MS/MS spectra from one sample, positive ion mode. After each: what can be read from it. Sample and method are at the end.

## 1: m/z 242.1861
84.0808; 3.11 | 129.1022; 3.49 C6H13N2O+ | 141.1022; 2.73 | 197.1648; 5.74 C11H21N2O+ (loss of CH3NO) | 225.1596; 86.47 C12H21N2O2+ (loss of NH3) | 226.1631; 6.12 | 242.1859; 100.00 precursor
Annotation: Ion C12H24N3O2+, likely [M+H]+ of C12H23N3O2; structure open. Observed at 2.4 min.
Structure candidates for C12H23N3O2 [M+H]+, most likely first: 40% 3-(4-aminobutyl)-6-(2-methylpropyl)piperazine-2,5-dione, CC(C)CC1NC(=O)C(CCCCN)NC1=O | 10% 3-(4-aminobutyl)-6-[(2S)-butan-2-yl]piperazine-2,5-dione, CCC(C)C1NC(=O)C(CCCCN)NC1=O (in silico) | 50% something else

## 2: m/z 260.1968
70.0652; 6.68 C4H8N+ | 84.0808; 94.53 C5H10N+ | 85.0841; 3.54 | 86.0600; 4.00 C4H8NO+ | 86.0964; 33.15 C5H12N+ | 101.1073; 5.50 C5H13N2+ | 104.1070; 69.48 C5H14NO+ | 105.1103; 61.33 | 106.1108; 6.90 | 124.9999; 3.89 | 129.1022; 59.81 C6H13N2O+ | 130.0499; 13.24 C5H8NO3+ | 130.0863; 17.08 C6H12NO2+ | 130.1056; 3.92 | 132.0655; 3.31 | 143.1179; 4.03 C7H15N2O+ | 147.0764; 40.97 C5H11N2O3+ | 147.1128; 42.43 C6H15N2O2+ | 167.9796; 3.46 | 195.1129; 11.43 | 197.1650; 3.46 | 198.9743; 4.96 | 213.1234; 8.69 | 242.1861; 3.93 C12H24N3O2+ (loss of H2O) | 243.1161; 29.13 | 243.1339; 4.81 | 243.1702; 37.77 C12H23N2O3+ (loss of NH3) | 260.1967; 100.00 precursor
Annotation: The ion is C12H26N3O3+. This ion alone may not settle the call. Observed at 2.3 min.

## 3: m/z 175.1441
70.0651; 3.19 | 72.0807; 4.99 C4H10N+ | 84.0806; 100.00 C5H10N+ (loss of C3H9NO2) | 85.0840; 3.39 | 86.0963; 15.48 C5H12N+ (loss of C3H7NO2) | 101.1073; 2.80 | 102.0912; 46.00 C5H12NO+ (loss of C3H7NO) | 119.1178; 11.46 C5H15N2O+ (loss of C3H4O) | 158.1174; 11.65 C8H16NO2+ (loss of NH3) | 175.1439; 46.75 precursor
Annotation: Ion C8H19N2O2+, likely [M+H]+ of C8H18N2O2; structure open. Class: Carboxylic acids and derivatives. Observed at 2.3 min.
Structure candidates for C8H18N2O2 [M+H]+, most likely first: 15% N-(5-aminopentyl)-N-hydroxypropanamide, CCC(=O)N(O)CCCCCN (in silico) | 85% something else

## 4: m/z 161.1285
60.0810; 2.11 | 67.0543; 2.03 | 70.0652; 2.11 | 84.0807; 100.00 C5H10N+ (loss of C2H7NO2) | 85.0841; 3.09 | 85.0885; 2.15 | 86.0963; 27.56 C5H12N+ (loss of C2H5NO2) | 102.0913; 61.87 C5H12NO+ (loss of C2H5NO) | 119.1179; 7.56 C5H15N2O+ (loss of C2H2O) | 144.1019; 20.46 C7H14NO2+ (loss of NH3) | 161.1284; 49.98 precursor
Annotation: The ion is C7H17N2O2+. Class: Carboxylic acids and derivatives. Observed at 2.3 min.

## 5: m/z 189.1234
60.0810; 5.36 C3H10N+ | 70.0652; 29.25 C4H8N+ | 72.0808; 5.33 C4H10N+ | 84.0808; 9.97 C5H10N+ | 86.0600; 13.96 C4H8NO+ | 112.0756; 73.34 C6H10NO+ (loss of C2H7NO2) | 113.0790; 2.34 | 126.0913; 5.55 C7H12NO+ (loss of CH5NO2) | 129.1022; 14.47 C6H13N2O+ (loss of C2H4O2) | 130.0862; 25.20 C6H12NO2+ (loss of C2H5NO) | 147.1127; 1.70 | 149.0234; 2.08 | 154.0862; 6.52 C8H12NO2+ (loss of H2O + NH3) | 171.1128; 2.07 | 172.0967; 49.58 C8H14NO3+ (loss of NH3) | 173.1002; 2.08 | 189.1233; 100.00 precursor
Annotation: Ion C8H17N2O3+, likely [M+H]+ of C8H16N2O3; structure open. Observed at 2.3 min.
Structure candidates for C8H16N2O3 [M+H]+, most likely first: 30% CC(=O)NCCCC(N)CC(=O)O | 11% N-alpha-acetyllysine, CC(=O)NC(CCCCN)C(=O)O | 59% something else

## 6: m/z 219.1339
70.0652; 2.19 | 84.0808; 43.36 C5H10N+ | 86.0964; 9.44 C5H12N+ | 90.0550; 2.33 | 101.0234; 4.60 C4H5O3+ | 102.0913; 100.00 C5H12NO+ | 103.0947; 3.07 | 119.1179; 63.43 C5H15N2O+ | 120.1212; 2.01 | 159.0846; 2.17 | 175.1190; 7.54 | 184.0969; 2.14 | 201.0982; 2.96 | 201.1233; 7.33 C9H17N2O3+ (loss of H2O) | 219.1339; 73.44 precursor
Annotation: The ion is C9H19N2O4+. Class: Fatty Acyls. Observed at 2.3 min.

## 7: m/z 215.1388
58.0654; 3.30 | 70.0652; 59.42 C4H8N+ | 71.0685; 3.48 | 72.0808; 36.79 C4H10N+ | 84.0808; 6.94 C5H10N+ | 86.0964; 10.14 C5H12N+ | 102.0550; 4.77 C4H8NO2+ | 116.0706; 93.65 C5H10NO2+ (loss of C5H9NO) | 117.0739; 3.67 | 139.0727; 51.81 | 141.0659; 2.63 | 151.0727; 12.70 | 153.0883; 5.48 | 155.0815; 8.43 C7H11N2O2+ (loss of C3H8O) | 159.0764; 2.90 | 168.1021; 4.02 C9H14NO2+ (loss of CH5NO) | 168.1133; 3.07 | 169.0972; 5.18 C8H13N2O2+ (loss of C2H6O) | 169.1335; 5.50 C9H17N2O+ (loss of CH2O2) | 170.0745; 4.14 | 170.0811; 25.34 C8H12NO3+ (loss of C2H7N) | 170.0919; 4.39 | 174.0386; 4.12 | 187.1441; 5.72 C9H19N2O2+ (loss of CO) | 196.0605; 4.33 | 197.0921; 8.65 | 198.1128; 2.87 | 215.1389; 100.00 precursor
Annotation: The ion is C10H19N2O3+. Class: Carboxylic acids and derivatives. Possibly formed in the source. Observed at 2.4 min.

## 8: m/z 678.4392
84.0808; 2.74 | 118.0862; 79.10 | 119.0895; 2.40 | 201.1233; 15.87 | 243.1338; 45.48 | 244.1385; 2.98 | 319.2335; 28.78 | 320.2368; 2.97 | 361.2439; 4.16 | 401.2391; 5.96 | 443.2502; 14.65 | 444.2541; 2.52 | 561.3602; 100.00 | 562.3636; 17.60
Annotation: Not annotated. Observed at 2.3 min.

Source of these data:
Sample origin: Micromonospora chokoriensis
Acquired on: Q Exactive
Study design: Micromonospora chokoriensis strains were grown on A1 agar and extracted to look for desferrioxamine and ferrioxamine siderophores.
Preparation in this study: Bligh and Dyer liquid-liquid extraction of agar-grown cultures; dried lower layer reconstituted in methanol; LC-MS/MS on Q Exactive.
Extract: Bligh and Dyer extraction, lower layer, methanol reconstituted
Method: Q Exactive
Medium: A1 agar
Title: Micromonospora DesFerrioxamines
MassIVE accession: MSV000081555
